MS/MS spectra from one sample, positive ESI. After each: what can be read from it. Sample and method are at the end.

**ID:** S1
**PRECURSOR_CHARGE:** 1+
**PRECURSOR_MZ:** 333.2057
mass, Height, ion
121.1013, 100, 
333.2055, 97, C20H29O4+ (precursor)
287.2001, 91, C19H27O2+
269.1897, 83, C19H25O+
107.0859, 70, C8H11+
147.1168, 65, 
315.1953, 63, C20H27O3+
271.2045, 60, 
109.1015, 52, C8H13+
145.1012, 48, 
95.0859, 45, C7H11+
135.1168, 45, C10H15+
171.1167, 45, C13H15+
123.1170, 44, C9H15+
159.1170, 43, 
253.1947, 40, C19H25+
243.2103, 39, C18H27+
289.2155, 38, 
93.0703, 38, C7H9+
119.0857, 35, C9H11+
133.1012, 35, 
81.0704, 35, C6H9+
Annotation: The ion is C20H29O4+. (p = 1.00). It comes off at 474 s.

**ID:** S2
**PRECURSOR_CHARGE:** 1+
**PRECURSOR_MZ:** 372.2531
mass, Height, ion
74.0969, 100, C4H12N+
57.0705, 10, C4H9+
107.0856, 7, C8H11+
93.0703, 6, C7H9+
147.0802, 6, 
151.0388, 6, C8H7O3+
81.0702, 6, C6H9+
259.1685, 5, 
109.1014, 5, C8H13+
95.0858, 5, C7H11+
201.0903, 5, C13H13O2+
121.1013, 5, 
97.0649, 5, C6H9O+
267.1732, 5, 
137.0596, 4, C8H9O2+
157.1007, 4, C12H13+
145.1008, 4, 
201.1268, 4, C14H17O+
75.1002, 4, 
105.0698, 4, 
241.1574, 4, 
159.1163, 4, 
Annotation: The ion is C23H34NO3+. This ion alone may not settle the call. (p = 0.91). It comes off at 475 s.

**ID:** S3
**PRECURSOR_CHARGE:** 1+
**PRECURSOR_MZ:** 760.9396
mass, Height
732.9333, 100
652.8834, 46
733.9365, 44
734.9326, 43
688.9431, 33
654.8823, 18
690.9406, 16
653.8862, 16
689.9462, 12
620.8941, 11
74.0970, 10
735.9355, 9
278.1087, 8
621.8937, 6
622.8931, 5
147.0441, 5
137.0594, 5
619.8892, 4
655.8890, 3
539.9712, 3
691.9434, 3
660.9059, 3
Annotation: Unknown. It comes off at 476 s.

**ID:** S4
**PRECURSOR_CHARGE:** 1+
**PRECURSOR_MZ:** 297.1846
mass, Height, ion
145.1011, 100, 
297.1843, 90, C20H25O2+ (precursor)
251.1792, 48, C19H23+
131.0855, 38, 
195.1167, 36, C15H15+
253.1943, 34, 
236.1557, 30, C18H20+•
282.1611, 25, C19H22O2+•
209.1323, 20, C16H17+
171.1167, 20, C13H15+
157.1012, 19, C12H13+
211.1479, 17, C16H19+
107.0857, 15, C8H11+
95.0858, 15, C7H11+
237.1617, 15, 
197.1321, 14, C15H17+
155.0854, 14, C12H11+
93.0703, 14, C7H9+
109.1015, 14, C8H13+
183.1167, 14, C14H15+
133.1012, 13, 
169.1009, 12, C13H13+
Annotation: The ion is C20H25O2+. (p = 1.00). It comes off at 476 s.

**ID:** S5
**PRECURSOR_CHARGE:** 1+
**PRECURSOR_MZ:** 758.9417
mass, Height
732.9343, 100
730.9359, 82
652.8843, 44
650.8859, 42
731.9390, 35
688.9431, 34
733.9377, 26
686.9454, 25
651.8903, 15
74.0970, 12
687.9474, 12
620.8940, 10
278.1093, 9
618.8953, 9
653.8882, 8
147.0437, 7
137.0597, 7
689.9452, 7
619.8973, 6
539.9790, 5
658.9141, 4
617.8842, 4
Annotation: Unassigned. It comes off at 476 s.

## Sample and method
Source given for the study: environmental samples
MS platform: Q Exactive HF
Preparation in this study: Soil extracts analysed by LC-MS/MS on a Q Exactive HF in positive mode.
Method: positive mode LC-MS/MS, Q Exactive HF
Material: forest soil
Setting: forest
Dataset: Tuebingen Forest Soil Meta-Metabolome
MassIVE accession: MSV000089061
